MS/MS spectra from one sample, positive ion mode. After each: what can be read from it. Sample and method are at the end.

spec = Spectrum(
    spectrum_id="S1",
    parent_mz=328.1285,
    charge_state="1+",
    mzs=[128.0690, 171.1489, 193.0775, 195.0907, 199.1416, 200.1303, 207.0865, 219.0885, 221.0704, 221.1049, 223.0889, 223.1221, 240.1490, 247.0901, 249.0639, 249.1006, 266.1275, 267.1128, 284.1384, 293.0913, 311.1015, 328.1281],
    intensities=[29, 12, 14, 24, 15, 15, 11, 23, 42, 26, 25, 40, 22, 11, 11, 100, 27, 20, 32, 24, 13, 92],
    ion=["", "", "", "C13H11N2+ loss of C4H7NO4", "", "C13H16N2+•", "", "C12H13NO3+•", "C14H9N2O+ loss of C3H9NO3", "C12H15NO3+•", "", "C15H15N2+ loss of C2H3NO4", "C15H18N3+ loss of C2O4", "", "C15H9N2O2+ loss of C2H9NO2", "C16H13N2O+ loss of CH5NO3", "C16H16N3O+ loss of CH2O3", "C16H15N2O2+ loss of CH3NO2", "C16H18N3O2+ loss of CO2", "C17H13N2O3+ loss of H2O + NH3", "C17H15N2O4+ loss of NH3", "C17H18N3O4+ (precursor)"]
)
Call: Precursor ion composition C17H18N3O4+; no structure assigned. RT = 161 s

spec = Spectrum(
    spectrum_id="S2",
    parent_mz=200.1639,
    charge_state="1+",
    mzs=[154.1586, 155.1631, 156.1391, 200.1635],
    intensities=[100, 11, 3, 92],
    ion=["C10H20N+ loss of CH2O2", "", "", "C11H22NO2+ (precursor)"]
)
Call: Likely formula C11H21NO2 ([M+H]+, ion C11H22NO2+). Confidence 0.92. RT = 168 s

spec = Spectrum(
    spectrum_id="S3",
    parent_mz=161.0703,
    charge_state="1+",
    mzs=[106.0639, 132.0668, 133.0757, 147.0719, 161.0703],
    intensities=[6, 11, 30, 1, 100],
    ion=["C7H8N+ loss of C2HNO", "", "C8H9N2+ loss of CO", "", "C9H9N2O+ (precursor)"]
)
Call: Likely formula C9H8N2O ([M+H]+, ion C9H9N2O+). Confidence 0.99. RT = 173 s.
Chance of each structure for C9H8N2O [M+H]+: N-(1H-indol-3-yl)formamide, O=CNc1c[nH]c2ccccc12, p=0.20; 4-(1,3-oxazol-5-yl)aniline, Nc1ccc(-c2cnco2)cc1, p=0.04; other, p=0.76

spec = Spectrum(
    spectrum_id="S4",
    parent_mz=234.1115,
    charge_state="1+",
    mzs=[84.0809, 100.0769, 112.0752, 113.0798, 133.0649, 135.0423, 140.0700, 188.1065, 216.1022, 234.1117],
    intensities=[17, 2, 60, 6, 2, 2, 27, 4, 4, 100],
    ion=["C5H10N+ loss of C8H6O3", "", "C6H10NO+ loss of C7H6O2", "", "", "", "C7H10NO2+ loss of C6H6O", "C12H14NO+ loss of CH2O2", "C13H14NO2+ loss of H2O", "C13H16NO3+ (precursor)"]
)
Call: Ion formula probably C13H16NO3+. Confidence 0.82. RT = 176 s.
Chance of each structure for C13H15NO3 [M+H]+: 1-(2-phenoxyethyl)piperidine-2,6-dione, O=C1CCCC(=O)N1CCOc1ccccc1, p=0.17; other, p=0.83

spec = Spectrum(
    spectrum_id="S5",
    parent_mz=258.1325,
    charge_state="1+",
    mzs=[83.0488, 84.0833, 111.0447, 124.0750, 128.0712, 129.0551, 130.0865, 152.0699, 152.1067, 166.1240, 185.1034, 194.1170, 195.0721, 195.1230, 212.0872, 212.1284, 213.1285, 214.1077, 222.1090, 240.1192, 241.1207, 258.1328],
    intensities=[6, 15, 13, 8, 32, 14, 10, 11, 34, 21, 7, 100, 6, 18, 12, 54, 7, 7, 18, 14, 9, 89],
    ion=["C5H7O+ loss of C7H13NO4", "", "C6H7O2+ loss of C6H13NO3", "C7H10NO+ loss of C5H10O4", "C6H10NO2+ loss of C6H10O3", "C6H9O3+ loss of C6H11NO2", "C6H12NO2+ loss of C6H8O3", "C8H10NO2+ loss of C4H10O3", "C9H14NO+ loss of C3H6O4", "", "", "C11H16NO2+ loss of CH2O2 + H2O", "", "", "", "C11H18NO3+ loss of CH2O2", "", "C10H16NO4+ loss of C2H4O", "", "", "", "C12H20NO5+ (precursor)"]
)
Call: The ion is C12H20NO5+. Confidence 1.00. RT = 179 s

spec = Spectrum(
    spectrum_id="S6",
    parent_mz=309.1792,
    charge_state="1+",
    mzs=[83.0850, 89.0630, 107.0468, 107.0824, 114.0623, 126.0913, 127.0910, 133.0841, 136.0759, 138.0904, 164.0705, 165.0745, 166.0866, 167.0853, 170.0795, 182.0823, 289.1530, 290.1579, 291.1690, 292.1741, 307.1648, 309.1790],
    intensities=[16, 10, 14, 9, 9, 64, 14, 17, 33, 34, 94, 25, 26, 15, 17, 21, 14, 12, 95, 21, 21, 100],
    ion=["C6H11+", "", "", "", "", "C7H12NO+ loss of C9H13NO3", "", "", "C8H10NO+ loss of C8H15NO3", "C8H12NO+ loss of C8H13NO3", "C9H10NO2+ loss of C7H15NO2", "", "C9H12NO2+ loss of C7H13NO2", "C13H11+ loss of C3H14N2O4", "", "", "", "", "C16H23N2O3+ loss of H2O", "", "", "C16H25N2O4+ (precursor)"]
)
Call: The ion is C16H25N2O4+. Confidence 0.94. RT = 181 s

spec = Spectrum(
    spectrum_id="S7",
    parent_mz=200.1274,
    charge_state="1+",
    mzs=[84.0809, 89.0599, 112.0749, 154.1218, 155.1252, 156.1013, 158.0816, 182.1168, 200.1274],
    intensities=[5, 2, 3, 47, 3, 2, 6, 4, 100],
    ion=["C5H10N+ loss of C5H8O3", "C4H9O2+ loss of C6H9NO", "C6H10NO+ loss of C4H8O2", "C9H16NO+ loss of CH2O2", "", "", "C7H12NO3+ loss of C3H6", "C10H16NO2+ loss of H2O", "C10H18NO3+ (precursor)"]
)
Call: Likely formula C10H17NO3 ([M+H]+, ion C10H18NO3+). Confidence 0.88. RT = 184 s

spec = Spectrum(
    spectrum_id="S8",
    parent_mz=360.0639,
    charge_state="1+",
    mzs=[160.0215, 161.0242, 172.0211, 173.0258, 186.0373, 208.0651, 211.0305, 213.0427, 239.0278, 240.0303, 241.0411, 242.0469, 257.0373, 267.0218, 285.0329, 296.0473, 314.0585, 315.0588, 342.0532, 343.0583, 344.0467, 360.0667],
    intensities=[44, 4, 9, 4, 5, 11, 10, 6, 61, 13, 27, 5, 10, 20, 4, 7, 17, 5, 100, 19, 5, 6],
    ion=["C9H6NS+", "", "C10H6NS+ loss of C6H8N2O5", "", "C11H8NS+ loss of C5H6N2O5", "", "", "", "C13H7N2OS+ loss of C3H7NO4", "", "C13H9N2OS+ loss of C3H5NO4", "", "C13H9N2O2S+ loss of C3H5NO3", "", "C14H9N2O3S+ loss of C2H5NO2", "C15H10N3O2S+ loss of CH2O2 + H2O", "C15H12N3O3S+ loss of CH2O2", "", "C16H12N3O4S+ loss of H2O", "", "", "C16H14N3O5S+ (precursor)"]
)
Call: Likely formula C16H13N3O5S ([M+H]+, ion C16H14N3O5S+). Confidence 0.98. RT = 195 s.
Chance of each structure for C16H13N3O5S [M+H]+: Indolokine A8, O=C(O)CNC(=O)C1=NC(C(=O)O)=C(c2c[nH]c3ccccc23)SC1, p=0.49; other, p=0.51

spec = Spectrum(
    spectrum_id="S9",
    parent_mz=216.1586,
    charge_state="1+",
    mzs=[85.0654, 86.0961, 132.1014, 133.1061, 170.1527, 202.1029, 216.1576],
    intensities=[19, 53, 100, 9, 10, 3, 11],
    ion=["C5H9O+ loss of C6H13NO2", "C5H12N+ loss of C6H10O3", "C6H14NO2+ loss of C5H8O", "", "C10H20NO+ loss of CH2O2", "", "C11H22NO3+ (precursor)"]
)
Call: Likely formula C11H21NO3 ([M+H]+, ion C11H22NO3+). Confidence 0.99. RT = 221 s.
Chance of each structure for C11H21NO3 [M+H]+: 4-methyl-2-(3-methylbutanoylamino)pentanoic acid, CC(C)CC(=O)NC(CC(C)C)C(=O)O (in silico), p=0.05; 4-methyl-2-(2-methylbutanoylamino)pentanoic acid, CCC(C)C(=O)NC(CC(C)C)C(=O)O, p=0.05; other, p=0.90

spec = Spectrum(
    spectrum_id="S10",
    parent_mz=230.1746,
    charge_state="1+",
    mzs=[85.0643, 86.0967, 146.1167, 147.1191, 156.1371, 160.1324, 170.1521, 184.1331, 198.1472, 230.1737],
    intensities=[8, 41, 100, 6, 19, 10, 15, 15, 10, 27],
    ion=["C5H9O+ loss of C7H15NO2", "C5H12N+ loss of C7H12O3", "C7H16NO2+ loss of C5H8O", "", "C9H18NO+ loss of C3H6O2", "C8H18NO2+ loss of C4H6O", "", "C10H18NO2+ loss of C2H6O", "", "C12H24NO3+ (precursor)"]
)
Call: Likely formula C12H23NO3 ([M+H]+, ion C12H24NO3+). Class: Carboxylic acids and derivatives. Confidence 0.97. RT = 255 s

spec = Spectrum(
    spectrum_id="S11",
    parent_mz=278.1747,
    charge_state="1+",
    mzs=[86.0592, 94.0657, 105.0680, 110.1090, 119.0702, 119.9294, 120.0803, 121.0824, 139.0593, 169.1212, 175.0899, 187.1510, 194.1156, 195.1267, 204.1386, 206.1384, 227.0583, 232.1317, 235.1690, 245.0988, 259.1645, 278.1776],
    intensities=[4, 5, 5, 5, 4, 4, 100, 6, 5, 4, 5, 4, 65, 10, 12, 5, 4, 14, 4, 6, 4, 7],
    ion=["C4H8NO+ loss of C12H16O2", "C6H8N+ loss of C10H16O3", "", "", "C5H11O3+ loss of C11H13N", "", "C8H10N+ loss of C8H14O3", "", "", "C10H17O2+ loss of C6H7NO", "", "", "", "", "C13H18NO+ loss of C3H6O2", "", "", "C14H18NO2+ loss of C2H6O", "C15H23O2+ loss of HNCO", "", "", ""]
)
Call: Likely formula C16H23NO3 ([M+H]+, ion C16H24NO3+). Confidence 0.99. RT = 285 s.
Chance of each structure for C16H23NO3 [M+H]+: ethyl (2S)-2-(pentanoylamino)-3-phenylpropanoate, CCCCC(=O)NC(Cc1ccccc1)C(=O)OCC, p=0.21; Phe-C7:0, CCCCCCC(=O)NC(Cc1ccccc1)C(=O)O, p=0.13; other, p=0.66

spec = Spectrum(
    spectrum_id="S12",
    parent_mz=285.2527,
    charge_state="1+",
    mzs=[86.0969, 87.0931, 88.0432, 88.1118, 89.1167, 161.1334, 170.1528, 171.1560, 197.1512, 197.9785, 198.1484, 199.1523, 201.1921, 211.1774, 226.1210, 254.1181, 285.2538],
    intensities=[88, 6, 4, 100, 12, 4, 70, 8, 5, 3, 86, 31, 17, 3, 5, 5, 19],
    ion=["C5H12N+ loss of C11H21NO2", "", "", "C5H14N+ loss of C11H19NO2", "", "", "C10H20NO+ loss of C6H13NO", "", "", "", "C11H20NO2+ loss of C5H13N", "", "", "", "", "", "C16H33N2O2+ (precursor)"]
)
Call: Likely formula C16H32N2O2 ([M+H]+, ion C16H33N2O2+). Confidence 0.97. RT = 290 s

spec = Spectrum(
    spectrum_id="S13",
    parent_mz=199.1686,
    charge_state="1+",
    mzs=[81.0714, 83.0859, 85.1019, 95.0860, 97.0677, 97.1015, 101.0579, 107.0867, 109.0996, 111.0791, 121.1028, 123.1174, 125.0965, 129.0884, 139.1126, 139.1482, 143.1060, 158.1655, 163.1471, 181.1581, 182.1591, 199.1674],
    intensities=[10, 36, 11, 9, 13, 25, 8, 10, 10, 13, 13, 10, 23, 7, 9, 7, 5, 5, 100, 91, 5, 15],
    ion=["", "C6H11+ loss of C6H12O2", "C6H13+ loss of C6H10O2", "C7H11+ loss of C5H12O2", "", "C7H13+ loss of C5H10O2", "", "", "", "C7H11O+ loss of C5H12O", "", "C9H15+ loss of C3H8O2", "C8H13O+ loss of C4H10O", "", "", "C10H19+ loss of C2H4O2", "C8H15O2+ loss of C4H8", "", "C12H19+ loss of 2 H2O", "C12H21O+ loss of H2O", "", "C12H23O2+ (precursor)"]
)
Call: The ion is C12H23O2+. Possibly formed in the source. Confidence 1.00. RT = 293 s

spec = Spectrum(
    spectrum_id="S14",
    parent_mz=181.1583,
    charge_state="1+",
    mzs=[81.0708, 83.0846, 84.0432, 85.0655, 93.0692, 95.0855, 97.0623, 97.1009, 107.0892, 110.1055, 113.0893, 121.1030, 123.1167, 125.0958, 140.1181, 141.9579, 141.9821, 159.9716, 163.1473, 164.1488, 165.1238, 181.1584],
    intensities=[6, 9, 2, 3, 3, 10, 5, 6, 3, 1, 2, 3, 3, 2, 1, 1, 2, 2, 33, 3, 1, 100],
    ion=["", "C6H11+ loss of C6H10O", "", "C5H9O+ loss of C7H12", "C7H9+ loss of C5H12O", "C7H11+ loss of C5H10O", "", "C7H13+ loss of C5H8O", "", "", "", "", "C9H15+ loss of C3H6O", "C8H13O+ loss of C4H8", "", "", "", "", "C12H19+ loss of H2O", "", "", "C12H21O+ (precursor)"]
)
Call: The ion is C12H21O+. Possibly formed in the source. Confidence 1.00. RT = 294 s

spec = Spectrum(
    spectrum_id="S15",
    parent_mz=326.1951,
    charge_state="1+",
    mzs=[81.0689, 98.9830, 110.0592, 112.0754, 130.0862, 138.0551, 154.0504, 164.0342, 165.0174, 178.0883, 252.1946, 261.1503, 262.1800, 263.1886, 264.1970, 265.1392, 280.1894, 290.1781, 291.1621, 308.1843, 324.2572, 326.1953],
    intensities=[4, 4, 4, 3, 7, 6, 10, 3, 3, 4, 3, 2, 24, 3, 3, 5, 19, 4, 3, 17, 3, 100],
    ion=["C6H9+", "", "C6H8NO+", "C6H10NO+", "C6H12NO2+ loss of C11H16O3", "C7H8NO2+ loss of C10H20O3", "", "C8H6NO3+ loss of C9H22O2", "C8H5O4+ loss of C9H23NO", "", "C15H26NO2+ loss of C2H2O3", "", "C16H24NO2+ loss of CH2O2 + H2O", "C16H25NO2+•", "", "", "C16H26NO3+ loss of CH2O2", "", "", "C17H26NO4+ loss of H2O", "", "C17H28NO5+ (precursor)"]
)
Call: The ion is C17H28NO5+. Confidence 0.91. RT = 297 s

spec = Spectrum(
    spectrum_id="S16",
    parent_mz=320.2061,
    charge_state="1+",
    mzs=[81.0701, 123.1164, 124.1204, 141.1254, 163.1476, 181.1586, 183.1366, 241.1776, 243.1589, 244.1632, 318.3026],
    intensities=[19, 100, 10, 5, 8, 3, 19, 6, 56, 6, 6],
    ion=["C6H9+", "C9H15+ loss of C6H15NO6", "", "", "C12H19+ loss of C3H11NO6", "", "C11H19O2+ loss of C4H11NO4", "", "C13H23O4+ loss of C2H7NO2", "", ""]
)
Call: Likely formula C15H26O6 ([M+NH4]+, ion C15H30NO6+). Confidence 0.98. RT = 300 s

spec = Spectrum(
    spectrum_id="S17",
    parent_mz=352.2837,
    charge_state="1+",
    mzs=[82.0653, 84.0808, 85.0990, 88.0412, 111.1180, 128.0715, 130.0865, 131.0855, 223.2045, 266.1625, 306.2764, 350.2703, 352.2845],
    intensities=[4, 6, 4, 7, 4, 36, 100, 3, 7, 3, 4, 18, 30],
    ion=["C5H8N+", "C5H10N+", "", "", "", "", "C6H12NO2+", "", "C15H27O+ loss of C6H11NO2", "", "", "", "C21H38NO3+ (precursor)"]
)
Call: The ion is C21H38NO3+. Confidence 0.91. RT = 303 s

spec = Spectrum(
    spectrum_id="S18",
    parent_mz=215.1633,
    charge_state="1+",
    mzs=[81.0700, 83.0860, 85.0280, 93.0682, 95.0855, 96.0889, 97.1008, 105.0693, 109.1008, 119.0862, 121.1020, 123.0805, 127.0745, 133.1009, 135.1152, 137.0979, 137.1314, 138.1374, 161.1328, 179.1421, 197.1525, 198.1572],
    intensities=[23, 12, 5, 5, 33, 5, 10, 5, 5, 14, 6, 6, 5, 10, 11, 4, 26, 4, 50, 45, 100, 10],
    ion=["C6H9+ loss of C6H14O3", "C6H11+ loss of C6H12O3", "", "", "C7H11+ loss of C5H12O3", "", "C7H13+ loss of C5H10O3", "C8H9+ loss of C4H14O3", "C8H13+ loss of C4H10O3", "", "", "", "C7H11O2+ loss of C5H12O", "C10H13+ loss of C2H10O3", "", "", "C10H17+ loss of C2H6O3", "", "C12H17+ loss of 3 H2O", "C12H19O+ loss of 2 H2O", "C12H21O2+ loss of H2O", ""]
)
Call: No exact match. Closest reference: 3-hydroxylauric acid, CCCCCCCCCC(O)CC(=O)O ([M+H]+ 217.1798), shifted by -2.0157 (-H2). That gives C12H22O3 ([M+H]+). Reads as two fewer hydrogens (one more ring or double bond). Treat the relationship as a lead only. RT = 310 s

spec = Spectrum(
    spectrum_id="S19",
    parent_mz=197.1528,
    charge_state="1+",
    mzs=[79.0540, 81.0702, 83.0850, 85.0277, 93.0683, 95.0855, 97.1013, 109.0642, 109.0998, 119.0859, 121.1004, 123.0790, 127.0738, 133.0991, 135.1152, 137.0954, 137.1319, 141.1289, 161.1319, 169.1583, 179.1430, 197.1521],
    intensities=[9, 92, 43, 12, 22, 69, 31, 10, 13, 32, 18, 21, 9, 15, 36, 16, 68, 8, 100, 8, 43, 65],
    ion=["C6H7+ loss of C6H14O2", "C6H9+ loss of C6H12O2", "C6H11+ loss of C6H10O2", "C4H5O2+ loss of C8H16", "", "C7H11+ loss of C5H10O2", "C7H13+ loss of C5H8O2", "C7H9O+ loss of C5H12O", "", "C9H11+ loss of C3H10O2", "C9H13+ loss of C3H8O2", "", "", "", "", "C9H13O+ loss of C3H8O", "C10H17+ loss of C2H4O2", "", "C12H17+ loss of 2 H2O", "C11H21O+ loss of CO", "C12H19O+ loss of H2O", "C12H21O2+ (precursor)"]
)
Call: The ion is C12H21O2+. Confidence 1.00. May be an in-source fragment of S18. RT = 311 s

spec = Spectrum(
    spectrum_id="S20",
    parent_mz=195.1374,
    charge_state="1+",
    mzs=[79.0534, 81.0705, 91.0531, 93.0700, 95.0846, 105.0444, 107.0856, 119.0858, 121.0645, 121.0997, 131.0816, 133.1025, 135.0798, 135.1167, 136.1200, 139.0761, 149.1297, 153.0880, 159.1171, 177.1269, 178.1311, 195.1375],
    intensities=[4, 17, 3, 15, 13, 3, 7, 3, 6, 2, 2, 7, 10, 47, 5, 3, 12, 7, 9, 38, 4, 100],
    ion=["C6H7+ loss of C6H12O2", "C6H9+ loss of C6H10O2", "C7H7+ loss of C5H12O2", "C7H9+ loss of C5H10O2", "C7H11+ loss of C5H8O2", "", "C8H11+ loss of C4H8O2", "C9H11+ loss of C3H8O2", "C8H9O+ loss of C4H10O", "", "", "", "C9H11O+ loss of C3H8O", "C10H15+ loss of C2H4O2", "", "", "", "", "C12H15+ loss of 2 H2O", "C12H17O+ loss of H2O", "", "C12H19O2+ (precursor)"]
)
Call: The ion is C12H19O2+. Confidence 1.00. RT = 318 s

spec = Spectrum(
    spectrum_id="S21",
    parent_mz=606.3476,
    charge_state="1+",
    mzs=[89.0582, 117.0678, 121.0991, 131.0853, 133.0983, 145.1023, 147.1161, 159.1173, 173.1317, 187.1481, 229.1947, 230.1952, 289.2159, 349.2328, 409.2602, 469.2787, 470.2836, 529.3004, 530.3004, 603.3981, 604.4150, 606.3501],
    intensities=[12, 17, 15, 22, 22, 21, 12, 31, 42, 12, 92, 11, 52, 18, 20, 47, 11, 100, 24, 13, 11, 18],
    ion=["", "", "", "C10H11+", "", "", "C11H15+", "C12H15+", "C13H17+", "C14H19+", "C17H25+", "", "C19H29O2+", "", "C26H35NO3+•", "C25H41O8+ loss of C4H11NO4", "", "C27H45O10+ loss of C2H7NO2", "", "", "", "C29H52NO12+ (precursor)"]
)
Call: Likely formula C29H48O12 ([M+NH4]+, ion C29H52NO12+). Confidence 0.91. RT = 359 s

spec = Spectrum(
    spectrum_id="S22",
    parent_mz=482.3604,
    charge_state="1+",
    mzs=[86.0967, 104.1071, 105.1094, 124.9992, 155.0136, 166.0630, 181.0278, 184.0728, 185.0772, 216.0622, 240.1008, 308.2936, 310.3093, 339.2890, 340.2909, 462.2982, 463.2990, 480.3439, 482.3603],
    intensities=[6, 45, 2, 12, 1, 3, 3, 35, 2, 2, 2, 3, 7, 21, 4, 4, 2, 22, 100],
    ion=["C5H12N+", "C5H14NO+", "", "C2H6O4P+", "", "C5H13NO3P+", "", "C5H15NO4P+", "", "", "", "", "", "", "", "", "", "", "C24H53NO6P+ (precursor)"]
)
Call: Level 3: C24H52NO6P | [M+H]+ | LPC O-16:0 or isomer. RT = 361 s

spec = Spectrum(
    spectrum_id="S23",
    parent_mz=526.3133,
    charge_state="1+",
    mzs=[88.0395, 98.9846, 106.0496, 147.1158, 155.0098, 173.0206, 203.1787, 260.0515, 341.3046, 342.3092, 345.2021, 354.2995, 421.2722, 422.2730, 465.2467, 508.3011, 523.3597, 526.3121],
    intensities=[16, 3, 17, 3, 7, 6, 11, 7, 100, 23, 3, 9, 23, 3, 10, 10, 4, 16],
    ion=["C3H6NO2+", "", "C3H8NO3+", "", "C3H8O5P+", "C3H10O6P+", "C15H23+", "C6H15NO8P+", "C21H41O3+ loss of C3H8NO6P", "", "", "C21H40NO3+ loss of C3H9O6P", "C21H42O6P+ loss of C3H7NO3", "", "", "C24H47NO8P+ loss of H2O", "", "C24H49NO9P+ (precursor)"]
)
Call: Lipid LPS 18:0 (C24H48NO9P, [M+H]+); chains and positions are not fixed. Confidence 0.92. RT = 363 s

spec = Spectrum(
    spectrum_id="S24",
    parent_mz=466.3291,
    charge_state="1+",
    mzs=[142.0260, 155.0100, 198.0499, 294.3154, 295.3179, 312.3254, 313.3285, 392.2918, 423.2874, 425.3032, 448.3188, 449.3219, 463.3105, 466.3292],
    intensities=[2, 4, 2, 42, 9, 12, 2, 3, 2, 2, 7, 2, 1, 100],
    ion=["C2H9NO4P+", "C3H8O5P+", "", "C20H40N+ loss of C3H9O6P", "", "C20H42NO+ loss of C3H7O5P", "", "C20H43NO4P+ loss of C3H6O2", "C21H44O6P+ loss of C2H5N", "C21H46O6P+ loss of C2H3N", "C23H47NO5P+ loss of H2O", "", "", "C23H49NO6P+ (precursor)"]
)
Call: The ion is C23H49NO6P+. Confidence 1.00. RT = 393 s

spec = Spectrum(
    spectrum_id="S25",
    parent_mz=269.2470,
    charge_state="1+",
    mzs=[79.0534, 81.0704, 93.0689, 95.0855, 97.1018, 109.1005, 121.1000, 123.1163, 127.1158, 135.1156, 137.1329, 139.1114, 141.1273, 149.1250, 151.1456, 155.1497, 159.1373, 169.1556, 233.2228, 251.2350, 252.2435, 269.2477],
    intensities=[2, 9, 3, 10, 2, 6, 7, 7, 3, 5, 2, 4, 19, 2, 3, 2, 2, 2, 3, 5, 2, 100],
    ion=["C6H7+ loss of C11H26O2", "C6H9+ loss of C11H24O2", "C7H9+ loss of C10H24O2", "C7H11+ loss of C10H22O2", "C7H13+ loss of C10H20O2", "C8H13+ loss of C9H20O2", "C9H13+ loss of C8H20O2", "C9H15+ loss of C8H18O2", "", "C10H15+ loss of C7H18O2", "C10H17+ loss of C7H16O2", "C9H15O+ loss of C8H18O", "C9H17O+ loss of C8H16O", "", "", "", "C9H19O2+ loss of C8H14", "", "", "C17H31O+ loss of H2O", "", "C17H33O2+ (precursor)"]
)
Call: The ion is C17H33O2+. Confidence 1.00. RT = 402 s

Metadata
Organism or sample type: Homo sapiens
Mass spectrometer: maXis
Preparation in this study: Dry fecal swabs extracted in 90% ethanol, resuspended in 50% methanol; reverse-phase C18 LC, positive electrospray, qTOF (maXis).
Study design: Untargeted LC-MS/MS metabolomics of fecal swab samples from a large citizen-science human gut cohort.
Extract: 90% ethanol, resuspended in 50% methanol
Clinical group: unhealthy (not otherwise specified)
Material: feces
Data set: AmericanGut3K dataset
